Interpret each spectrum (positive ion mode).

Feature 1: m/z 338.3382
(81.069 260) <C6H9+>;(83.085 456) <C6H11+>;(85.101 135) <C6H13+>;(93.069 77) <C7H9+>;(95.085 308) <C7H11+>;(97.064 87) <C6H9O+>;(97.100 312) <C7H13+>;(100.074 80) <C5H10NO+>;(107.085 68) <C8H11+>;(109.100 241) <C8H13+>;(111.079 91) <C7H11O+>;(111.116 256) <C8H15+>;(114.090 88) <C6H12NO+>;(121.100 216) <C9H13+>;(123.115 59) <C9H15+>;(128.106 61) <C7H14NO+>;(135.116 229) <C10H15+>;(149.132 66) <C11H17+>;(163.147 94) <C12H19+>;(303.301 333) <C22H39+ (H2O + NH3 lost)>;(321.313 458) <C22H41O+ (NH3 lost)>;(338.338 999) <C22H44NO+ (precursor)>
What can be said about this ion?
[M+H]+ of FA 22:1 amide, C22H43NO. Estimated probability 0.94. RT = 440 s

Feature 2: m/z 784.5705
(81.069 20);(89.059 171) <C4H9O2+>;(95.085 25);(133.085 110) <C6H13O3+>;(177.110 24);(309.275 999) <C20H37O2+>
What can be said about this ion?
Likely formula C40H78O13 ([M+NH4]+, ion C40H82NO13+). Estimated probability 0.98. RT = 400 s.
Ranked candidates for C40H78O13 [M+NH4]+: CCCCCCCCC=CCCCCCCCC(=O)OCCOCCOCCOCCOCCOCCOCCOCCOCCOCCOCCO (in silico) (20%); none of these (80%)

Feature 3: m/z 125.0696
(82.064 6);(83.060 107) <C4H7N2+ (C2H2O lost)>;(84.044 277) <C4H6NO+ (C2H3N lost)>;(97.075 40) <C5H9N2+ (CO lost)>;(107.060 34) <C6H7N2+ (H2O lost)>;(125.070 999) <C6H9N2O+ (precursor)>
What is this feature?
Ion formula C6H9N2O+; adduct and structure open. Estimated probability 1.00. RT = 420 s

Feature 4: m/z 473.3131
(249.065 219) <C13H14O3P+>;(305.127 382) <C17H22O3P+>;(361.189 999) <C21H30O3P+>;(417.252 406) <C25H38O3P+ (C4H8 lost)>;(473.316 92) <C29H46O3P+ (precursor)>
What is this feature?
Likely formula C29H45O3P ([M+H]+, ion C29H46O3P+). Estimated probability 0.92. RT = 440 s.
Ranked candidates for C29H45O3P [M+H]+: CC(C)(C)c1ccc(OP(C)(=O)Oc2ccc(C(C)(C)C)cc2C(C)(C)C)c(C(C)(C)C)c1 (25%); bis(2,4-ditert-butylphenyl) methyl phosphite, COP(Oc1ccc(C(C)(C)C)cc1C(C)(C)C)Oc1ccc(C(C)(C)C)cc1C(C)(C)C (14%); Cc1cc(C(C)(C)C)c(OP(O)Oc2ccc(C(C)(C)C)cc2C(C)(C)C)c(C(C)(C)C)c1 (11%); none of these (50%)

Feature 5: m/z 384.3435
(81.069 145) <C6H9+>;(83.085 253) <C6H11+>;(85.100 74) <C6H13+>;(93.069 67) <C7H9+>;(95.085 188) <C7H11+>;(97.064 60) <C6H9O+>;(97.100 240) <C7H13+>;(100.075 73) <C5H10NO+>;(107.085 61) <C8H11+>;(109.100 133) <C8H13+>;(111.079 76) <C7H11O+>;(111.116 148) <C8H15+>;(114.090 96) <C6H12NO+>;(121.100 103) <C9H13+>;(123.116 63) <C9H15+>;(125.131 62) <C9H17+>;(135.116 158) <C10H15+>;(149.131 108) <C11H17+>;(163.146 88) <C12H19+>;(303.301 203) <C22H39+ (CH7NO3 lost)>;(321.312 344) <C22H41O+ (CH5NO2 lost)>;(338.338 999) <C22H44NO+ (CH2O2 lost)>
What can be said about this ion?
Likely formula C23H45NO3 ([M+H]+, ion C23H46NO3+). Estimated probability 0.98. RT = 406 s.
Ranked candidates for C23H45NO3 [M+H]+: 23-amino-23-oxotricosanoic acid, NC(=O)CCCCCCCCCCCCCCCCCCCCCC(=O)O (14%); none of these (86%)

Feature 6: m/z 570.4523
(87.043 45) <C4H7O2+>;(89.059 999) <C4H9O2+>;(107.069 26);(133.085 764) <C6H13O3+>;(177.110 230) <C8H17O4+>;(221.137 35);(283.172 40) <C12H27O7+>;(327.198 38);(371.224 287) <C16H35O9+>
Annotation?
Likely formula C29H60O9 ([M+NH4]+, ion C29H64NO9+). Estimated probability 0.96. RT = 359 s.
Ranked candidates for C29H60O9 [M+NH4]+: CCCCCCCCCCCC(C)OCCOCCOCCOCCOCCOCCOCCOCCO (26%); CCCCCCCCCCCCCOCCOCCOCCOCCOCCOCCOCCOCCO (14%); CCCCCCCCCCC(CC)OCCOCCOCCOCCOCCOCCOCCOCCO (in silico) (4%); CCCCCCC(CCCCCC)OCCOCCOCCOCCOCCOCCOCCOCCO (in silico) (3%); none of these (53%)

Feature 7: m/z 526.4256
(87.043 28);(89.059 999);(107.069 21);(133.085 788);(177.110 200);(221.136 33);(239.147 42) <C10H23O6+>;(283.172 52) <C12H27O7+>;(327.198 425) <C14H31O8+>
What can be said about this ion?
Likely formula C27H56O8 ([M+NH4]+, ion C27H60NO8+). Estimated probability 0.99. RT = 359 s.
Ranked candidates for C27H56O8 [M+NH4]+: CCCCCCCCCCCCCOCCOCCOCCOCCOCCOCCOCCO (19%); CCCCCCCCCCCC(C)OCCOCCOCCOCCOCCOCCOCCO (in silico) (10%); none of these (71%)

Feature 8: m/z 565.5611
(281.292 320) <C18H37N2+>;(282.276 979) <C18H36NO+>;(299.303 205) <C18H39N2O+>;(309.323 318) <C20H41N2+>;(310.307 999) <C20H40NO+>;(327.334 227) <C20H43N2O+>;(547.551 21);(565.562 140) <C36H73N2O2+ (precursor)>
Which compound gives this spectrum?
Ion formula C36H73N2O2+; adduct and structure open. Estimated probability 1.00. RT = 477 s

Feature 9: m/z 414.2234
(97.064 26);(119.084 28);(121.063 30);(135.079 161) <C9H11O+>;(145.064 281) <C10H9O+>;(146.071 33);(149.095 96) <C10H13O+>;(173.094 32);(177.126 241) <C12H17O+>;(187.110 269) <C13H15O+>;(222.211 24);(228.100 99) <C14H14NO2+>;(286.717 23);(340.152 999) <C20H22NO4+ (C4H10O lost)>;(345.070 23);(382.197 373) <C23H28NO4+ (CH4O lost)>
Annotation?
Tentative composition C24H32NO5+. Estimated probability 0.58. RT = 379 s

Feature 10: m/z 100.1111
(82.060 7);(82.064 52);(83.048 9);(83.060 32);(83.085 150) <C6H11+ (NH3 lost)>;(85.088 25);(100.111 999) <C6H14N+ (precursor)>
Best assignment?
Ion formula C6H14N+; adduct and structure open. Estimated probability 1.00. RT = 434 s

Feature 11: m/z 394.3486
(89.059 808);(107.069 87) <C4H11O3+>;(133.085 458);(151.095 79) <C6H15O4+>;(177.111 93);(195.121 999) <C8H19O5+>
What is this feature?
Likely formula C21H44O5 ([M+NH4]+, ion C21H48NO5+). Estimated probability 0.98. RT = 363 s.
Ranked candidates for C21H44O5 [M+NH4]+: 2-[2-[2-(2-tridecoxyethoxy)ethoxy]ethoxy]ethanol, CCCCCCCCCCCCCOCCOCCOCCOCCO (13%); 2-[2-[2-(2-tridecan-7-yloxyethoxy)ethoxy]ethoxy]ethanol, CCCCCCC(CCCCCC)OCCOCCOCCOCCO (6%); CCCCCCCCCCCC(C)OCCOCCOCCOCCO (in silico) (4%); none of these (77%)

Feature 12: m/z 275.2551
(80.947 284);(85.100 999) <C6H13+>;(89.059 370);(99.116 63) <C7H15+>;(107.069 262) <C4H11O3+>;(111.116 42) <C8H15+>;(117.090 56) <C6H13O2+>;(129.890 38);(138.952 44);(148.981 72);(148.992 63);(168.152 44)
What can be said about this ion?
Likely formula C16H34O3 ([M+H]+, ion C16H35O3+). Likely class: Organooxygen compounds. Estimated probability 0.97. RT = 351 s.
Ranked candidates for C16H34O3 [M+H]+: 2-(2-dodecoxyethoxy)ethanol, CCCCCCCCCCCCOCCOCCO (30%); none of these (70%)

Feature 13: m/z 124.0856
(83.060 56) <C4H7N2+ (C2H3N lost)>;(96.043 28);(107.059 24) <C6H7N2+ (NH3 lost)>;(107.085 18);(112.038 6);(124.086 999) <C6H10N3+ (precursor)>
Annotation?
Ion formula C6H10N3+; adduct and structure open. Estimated probability 1.00. RT = 372 s

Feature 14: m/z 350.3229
(80.948 29);(83.085 45) <C6H11+>;(85.100 797) <C6H13+>;(89.059 962);(90.976 30);(97.100 49) <C7H13+>;(99.116 59) <C7H15+>;(107.069 56) <C4H11O3+>;(117.090 162) <C6H13O2+>;(133.085 233);(141.163 51) <C10H21+>;(151.095 999) <C6H15O4+>;(193.141 40);(203.165 28);(273.223 31);(333.296 178) <C19H41O4+ (NH3 lost)>
Best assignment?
Likely formula C19H40O4 ([M+NH4]+, ion C19H44NO4+). Estimated probability 0.92. RT = 370 s.
Ranked candidates for C19H40O4 [M+NH4]+: 2-[2-(2-tridecoxyethoxy)ethoxy]ethanol, CCCCCCCCCCCCCOCCOCCOCCO (46%); 2-[2-[2-(11-methyldodecoxy)ethoxy]ethoxy]ethanol, CC(C)CCCCCCCCCCOCCOCCOCCO (5%); CCCCCCCCCCCCOCCCOCCOCCO (in silico) (3%); none of these (46%)

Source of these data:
Species: Homo sapiens
Instrument: Q Exactive
Study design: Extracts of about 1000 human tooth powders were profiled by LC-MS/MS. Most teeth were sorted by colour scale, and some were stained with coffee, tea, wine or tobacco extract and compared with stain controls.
Extract: methanol-water (1:1)
Method: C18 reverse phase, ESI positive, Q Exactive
Material: tooth powder
Clinical group: no disease reported
Study: phase2 1000 teeth
